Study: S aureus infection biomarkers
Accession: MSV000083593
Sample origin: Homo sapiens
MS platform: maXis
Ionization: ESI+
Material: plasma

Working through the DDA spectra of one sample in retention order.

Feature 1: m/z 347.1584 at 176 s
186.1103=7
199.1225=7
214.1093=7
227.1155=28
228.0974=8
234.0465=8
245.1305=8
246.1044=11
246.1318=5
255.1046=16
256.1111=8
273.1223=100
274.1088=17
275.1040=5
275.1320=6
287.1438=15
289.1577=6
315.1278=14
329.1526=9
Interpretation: C18H23N2O5+; most likely C18H22N2O5 as [M+H]+. No structure assigned.
Fragment ions: 186.1103: C9H16NO3+; 199.1225: C13H15N2+; 227.1155: C14H15N2O+; 273.1223: C15H17N2O3+ loss of C3H6O2; 275.1040: C14H15N2O4+ loss of C4H8O

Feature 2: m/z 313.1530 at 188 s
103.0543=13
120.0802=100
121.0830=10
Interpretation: [M+H]+ of C18H20N2O3: Phe-Phe, NC(Cc1ccccc1)C(=O)NC(Cc1ccccc1)C(=O)O, or an isomer much like it. Class: Carboxylic acids and derivatives.
Fragment ions: 103.0543: C8H7+; 120.0802: C8H10N+
Structure candidates for C18H20N2O3 [M+H]+, most likely first: Phe-Phe, NC(Cc1ccccc1)C(=O)NC(Cc1ccccc1)C(=O)O 0.96; none of these 0.04

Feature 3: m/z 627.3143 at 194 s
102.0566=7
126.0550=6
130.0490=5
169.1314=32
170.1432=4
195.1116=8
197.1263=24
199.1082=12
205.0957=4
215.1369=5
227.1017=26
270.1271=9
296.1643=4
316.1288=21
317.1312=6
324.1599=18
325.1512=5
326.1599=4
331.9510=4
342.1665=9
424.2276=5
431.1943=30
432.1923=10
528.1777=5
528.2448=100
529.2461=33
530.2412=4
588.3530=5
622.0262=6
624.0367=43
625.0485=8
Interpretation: C31H43N6O8+; most likely C31H42N6O8 as [M+H]+. No structure assigned. Class: Polypeptides.
Fragment ions: 126.0550: C6H8NO2+; 130.0490: C5H8NO3+; 195.1116: C10H15N2O2+; 199.1082: C9H15N2O3+; 205.0957: C11H13N2O2+; 215.1369: C10H19N2O3+; 296.1643: C19H22NO2+; 324.1599: C20H22NO3+; 528.2448: C26H34N5O7+ loss of C5H9NO
Structure candidates for C31H42N6O8 [M+H]+, most likely first: CC(C)C(N)C(=O)N1CCCC1C(=O)N1CCCC1C(=O)NC(CCC(=O)O)C(=O)NC(Cc1c[nH]c2ccccc12)C(=O)O (in silico) 0.23; none of these 0.77

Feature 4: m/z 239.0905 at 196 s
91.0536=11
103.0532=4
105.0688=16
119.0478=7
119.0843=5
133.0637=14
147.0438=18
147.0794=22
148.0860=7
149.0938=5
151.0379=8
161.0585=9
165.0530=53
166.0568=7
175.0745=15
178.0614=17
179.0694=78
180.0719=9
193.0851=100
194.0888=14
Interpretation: C12H15O5+; most likely C12H14O5 as [M+H]+. No structure assigned.
Fragment ions: 91.0536: C7H7+; 103.0532: C8H7+; 105.0688: C8H9+; 119.0478: C8H7O+; 119.0843: C9H11+; 133.0637: C9H9O+; 147.0438: C9H7O2+ loss of C3H8O3; 147.0794: C10H11O+ loss of C2H4O4; 149.0938: C10H13O+ loss of C2H2O4; 151.0379: C8H7O3+ loss of C4H8O2; 161.0585: C10H9O2+ loss of C2H6O3; 165.0530: C9H9O3+ loss of C3H6O2; 175.0745: C11H11O2+ loss of CH2O2 + H2O; 179.0694: C10H11O3+ loss of C2H4O2; 193.0851: C11H13O3+ loss of CH2O2
Structure candidates for C12H14O5 [M+H]+, most likely first: 3-carboxy-4-methyl-5-propylene-2-furanpropanoic acid, CC=Cc1oc(CCC(=O)O)c(C(=O)O)c1C 0.40; 3,4-dimethyl-5-carboxyethyl-2-furanacrylic acid, Cc1c(C=CC(=O)O)oc(CCC(=O)O)c1C 0.05; none of these 0.55

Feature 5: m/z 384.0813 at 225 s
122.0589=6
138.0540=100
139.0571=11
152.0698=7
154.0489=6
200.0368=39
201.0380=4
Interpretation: Pantoprazole, C16H15F2N3O4S, [M+H]+, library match (level 2). SMILES O(c1ccc2[nH]c(S(=O)Cc3nccc(OC)c3OC)nc2c1)C(F)F. Class: Organoheterocyclic compounds > Benzimidazoles.

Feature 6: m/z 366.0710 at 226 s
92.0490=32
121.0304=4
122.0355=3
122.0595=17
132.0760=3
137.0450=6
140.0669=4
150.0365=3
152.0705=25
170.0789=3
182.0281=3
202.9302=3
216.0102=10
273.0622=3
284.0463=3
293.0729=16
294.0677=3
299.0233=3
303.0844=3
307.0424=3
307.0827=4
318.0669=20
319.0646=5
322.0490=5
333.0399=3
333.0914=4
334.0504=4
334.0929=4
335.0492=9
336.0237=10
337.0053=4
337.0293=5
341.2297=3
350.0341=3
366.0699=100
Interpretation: Ion formula C16H14F2N3O3S+; adduct and structure open. Class: Benzimidazoles.
Fragment ions: 132.0760: C4H10N3O2+; 318.0669: C15H10F2N3O3+ loss of CH4S; 336.0237: C14H8F2N3O3S+ loss of C2H6; 366.0699: precursor

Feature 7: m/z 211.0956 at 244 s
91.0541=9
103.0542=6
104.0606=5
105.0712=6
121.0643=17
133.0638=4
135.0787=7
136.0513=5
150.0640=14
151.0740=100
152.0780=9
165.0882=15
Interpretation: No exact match. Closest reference: 46-dimethylcurvulinic acid, CC(=O)c1c(O)c(C)c(O)c(C)c1CC(=O)O ([M+H]+ 239.0914), shifted by -27.9949 (-CO). Likely C11H14O4, observed as [M+H]+. The formula is firmer than the structure.
Fragment ions: 91.0541: C7H7+; 103.0542: C8H7+; 105.0712: C8H9+; 121.0643: C8H9O+ loss of C3H6O3; 133.0638: C9H9O+ loss of C2H6O3; 135.0787: C9H11O+ loss of C2H4O3; 151.0740: C9H11O2+ loss of C2H4O2

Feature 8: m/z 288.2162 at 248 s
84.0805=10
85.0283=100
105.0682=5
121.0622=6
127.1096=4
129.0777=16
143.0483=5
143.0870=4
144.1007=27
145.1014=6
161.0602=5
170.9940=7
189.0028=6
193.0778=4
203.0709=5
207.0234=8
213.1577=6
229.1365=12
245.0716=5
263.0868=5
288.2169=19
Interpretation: Ion formula C15H30NO4+; adduct and structure open. Class: Fatty Acyls.
Fragment ions: 84.0805: C5H10N+; 85.0283: C4H5O2+; 105.0682: C8H9+; 127.1096: C8H15O+; 144.1007: C7H14NO2+; 288.2169: precursor

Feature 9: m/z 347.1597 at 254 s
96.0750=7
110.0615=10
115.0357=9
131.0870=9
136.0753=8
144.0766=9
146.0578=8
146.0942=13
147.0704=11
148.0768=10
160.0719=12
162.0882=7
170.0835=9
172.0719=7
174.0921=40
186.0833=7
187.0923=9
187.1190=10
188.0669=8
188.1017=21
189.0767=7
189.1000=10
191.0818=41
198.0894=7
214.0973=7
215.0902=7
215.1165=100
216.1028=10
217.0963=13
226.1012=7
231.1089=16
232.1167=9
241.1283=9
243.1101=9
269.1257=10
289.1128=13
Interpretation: Ion formula C18H23N2O5+; adduct and structure open.
Fragment ions: 136.0753: C8H10NO+; 146.0578: C9H8NO+; 146.0942: C10H12N+; 148.0768: C9H10NO+; 174.0921: C11H12NO+; 189.0767: C8H13O5+; 189.1000: C11H13N2O+; 191.0818: C10H11N2O2+; 198.0894: C13H12NO+; 215.0902: C10H15O5+; 215.1165: C13H15N2O+; 216.1028: C13H14NO2+; 217.0963: C12H13N2O2+; 232.1167: C10H18NO5+; 243.1101: C14H15N2O2+; 269.1257: C16H17N2O2+ loss of C2H6O3

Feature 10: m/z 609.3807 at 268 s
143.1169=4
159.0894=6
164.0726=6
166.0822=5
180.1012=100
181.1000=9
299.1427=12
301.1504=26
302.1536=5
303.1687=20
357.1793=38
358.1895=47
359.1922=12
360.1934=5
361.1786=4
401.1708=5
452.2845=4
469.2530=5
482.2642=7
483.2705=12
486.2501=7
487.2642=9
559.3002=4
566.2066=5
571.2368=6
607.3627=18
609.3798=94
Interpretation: Not annotated.

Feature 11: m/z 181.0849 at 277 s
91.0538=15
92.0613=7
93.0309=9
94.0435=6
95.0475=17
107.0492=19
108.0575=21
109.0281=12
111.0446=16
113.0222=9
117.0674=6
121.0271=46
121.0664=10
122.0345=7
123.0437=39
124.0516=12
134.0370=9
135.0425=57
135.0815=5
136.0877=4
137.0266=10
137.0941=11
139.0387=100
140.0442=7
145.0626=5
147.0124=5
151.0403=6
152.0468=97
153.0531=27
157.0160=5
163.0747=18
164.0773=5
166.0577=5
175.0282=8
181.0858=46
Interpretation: Ion formula C10H13O3+; adduct and structure open. Possibly formed in the source.
Fragment ions: 91.0538: C7H7+ loss of C3H6O3; 95.0475: C6H7O+ loss of C4H6O2; 107.0492: C7H7O+ loss of C3H6O2; 109.0281: C6H5O2+ loss of C4H8O; 111.0446: C6H7O2+ loss of C4H6O; 113.0222: C5H5O3+ loss of C5H8; 121.0271: C7H5O2+ loss of C3H8O; 123.0437: C7H7O2+ loss of C3H6O; 135.0425: C8H7O2+ loss of C2H6O; 135.0815: C9H11O+ loss of CH2O2; 137.0941: C9H13O+ loss of CO2; 139.0387: C7H7O3+ loss of C3H6; 145.0626: C10H9O+ loss of 2 H2O; 163.0747: C10H11O2+ loss of H2O; 181.0858: precursor

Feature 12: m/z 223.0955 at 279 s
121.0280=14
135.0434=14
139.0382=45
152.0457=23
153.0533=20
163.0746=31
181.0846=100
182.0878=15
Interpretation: Ion formula C12H15O4+; adduct and structure open. Class: Fatty Acyls.
Fragment ions: 121.0280: C7H5O2+; 135.0434: C8H7O2+ loss of C4H8O2; 139.0382: C7H7O3+ loss of C5H8O; 153.0533: C8H9O3+ loss of C4H6O; 163.0746: C10H11O2+ loss of C2H4O2; 181.0846: C10H13O3+ loss of C2H2O
Structure candidates for C12H16O5 [M+H-H2O]+, most likely first: CMPF, CCCc1oc(CCC(=O)O)c(C(=O)O)c1C 0.30; none of these 0.70

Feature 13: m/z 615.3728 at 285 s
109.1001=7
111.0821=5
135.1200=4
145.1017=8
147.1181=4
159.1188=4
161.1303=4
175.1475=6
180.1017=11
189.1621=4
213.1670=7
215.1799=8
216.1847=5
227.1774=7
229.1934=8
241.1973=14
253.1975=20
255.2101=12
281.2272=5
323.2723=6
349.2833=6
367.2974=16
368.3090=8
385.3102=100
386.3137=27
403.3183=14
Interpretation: C32H55O11+; most likely C32H54O11 as [M+H]+. No structure assigned. Class: Steroids and steroid derivatives.
Fragment ions: 109.1001: C8H13+; 145.1017: C11H13+; 147.1181: C11H15+; 161.1303: C12H17+; 175.1475: C13H19+; 189.1621: C14H21+; 215.1799: C16H23+; 227.1774: C17H23+; 229.1934: C17H25+; 255.2101: C19H27+; 281.2272: C21H29+; 323.2723: C24H35+; 385.3102: C26H41O2+; 403.3183: C26H43O3+

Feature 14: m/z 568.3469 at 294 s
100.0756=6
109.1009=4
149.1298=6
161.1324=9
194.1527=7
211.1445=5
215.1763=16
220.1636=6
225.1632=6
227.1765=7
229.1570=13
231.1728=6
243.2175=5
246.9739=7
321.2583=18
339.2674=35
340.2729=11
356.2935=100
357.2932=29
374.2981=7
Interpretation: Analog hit: a known compound | CC(CCC(=O)O)C1CCC2C3CCC4CC(OC5OC(C(=O)O)C(O)C(O)C5O)CCC4(C)C3CC(O)C12C | [M+H]+ | delta -0.9840 | +HN -O. Formula C30H49NO9, [M+H]+. Treat the relationship as a lead only.
Fragment ions: 109.1009: C8H13+; 161.1324: C12H17+; 194.1527: C12H20NO+; 215.1763: C16H23+; 229.1570: C16H21O+; 339.2674: C24H35O+; 356.2935: C24H38NO+

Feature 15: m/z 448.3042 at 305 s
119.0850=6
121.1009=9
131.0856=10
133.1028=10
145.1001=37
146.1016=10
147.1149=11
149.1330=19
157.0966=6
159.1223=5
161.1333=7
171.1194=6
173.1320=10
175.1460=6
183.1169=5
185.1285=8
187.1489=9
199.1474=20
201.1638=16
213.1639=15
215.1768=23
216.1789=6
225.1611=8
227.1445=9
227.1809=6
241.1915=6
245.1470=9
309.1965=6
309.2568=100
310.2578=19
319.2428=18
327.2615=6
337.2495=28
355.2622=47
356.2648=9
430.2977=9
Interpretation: Ion formula C26H42NO5+; adduct and structure open. Class: Steroids and steroid derivatives.
Fragment ions: 119.0850: C9H11+; 121.1009: C9H13+; 131.0856: C10H11+; 145.1001: C11H13+; 147.1149: C11H15+; 149.1330: C11H17+; 161.1333: C12H17+; 173.1320: C13H17+; 175.1460: C13H19+; 183.1169: C14H15+; 187.1489: C14H19+; 199.1474: C15H19+; 201.1638: C15H21+; 213.1639: C16H21+; 215.1768: C16H23+; 225.1611: C17H21+; 227.1445: C16H19O+; 227.1809: C17H23+; 241.1915: C18H25+; 309.2568: C23H33+; 337.2495: C24H33O+; 355.2622: C24H35O2+ loss of C2H7NO3; 430.2977: C26H40NO4+ loss of H2O

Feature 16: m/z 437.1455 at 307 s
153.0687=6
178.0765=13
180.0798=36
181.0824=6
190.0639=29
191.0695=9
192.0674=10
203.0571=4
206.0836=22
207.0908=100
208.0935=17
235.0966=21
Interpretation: C22H21ClN6O2, seen as [M+H]+. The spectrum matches Losartan carboxylic acid, CCCCc1nc(Cl)c(C(=O)O)n1Cc1ccc(-c2ccccc2-c2nn[nH]n2)cc1 (MSI level 2). Compound class: Benzenoids > Benzene and substituted derivatives.

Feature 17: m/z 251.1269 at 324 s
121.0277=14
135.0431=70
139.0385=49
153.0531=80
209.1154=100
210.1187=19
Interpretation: C14H19O4+; most likely C14H18O4 as [M+H]+. No structure assigned.
Fragment ions: 121.0277: C7H5O2+; 135.0431: C8H7O2+; 139.0385: C7H7O3+; 153.0531: C8H9O3+ loss of C6H10O; 209.1154: C12H17O3+ loss of C2H2O

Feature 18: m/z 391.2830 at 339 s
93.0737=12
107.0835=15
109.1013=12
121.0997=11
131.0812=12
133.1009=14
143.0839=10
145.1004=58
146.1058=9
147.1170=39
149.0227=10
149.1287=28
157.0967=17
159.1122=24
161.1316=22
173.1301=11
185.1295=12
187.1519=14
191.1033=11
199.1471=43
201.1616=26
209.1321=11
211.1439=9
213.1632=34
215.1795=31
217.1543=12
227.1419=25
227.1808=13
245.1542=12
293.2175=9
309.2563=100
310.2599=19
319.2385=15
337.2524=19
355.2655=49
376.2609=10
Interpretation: Tentative: 12-Ketolithocholic acid (C24H38O4, [M+H]+), CC(CCC(=O)O)C1CCC2C3CCC4CC(O)CCC4(C)C3CC(=O)C12C, or a close isomer. Class: Lipids and lipid-like molecules / Steroids and steroid derivatives.
Fragment ions: 107.0835: C8H11+; 109.1013: C8H13+; 121.0997: C9H13+; 133.1009: C10H13+; 145.1004: C11H13+; 147.1170: C11H15+; 161.1316: C12H17+; 173.1301: C13H17+; 185.1295: C14H17+; 199.1471: C15H19+; 201.1616: C15H21+; 209.1321: C16H17+; 213.1632: C16H21+; 215.1795: C16H23+; 227.1808: C17H23+; 245.1542: C16H21O2+; 309.2563: C23H33+ loss of CH6O4; 319.2385: C24H31+ loss of H8O4; 337.2524: C24H33O+ loss of 3 H2O; 355.2655: C24H35O2+ loss of 2 H2O
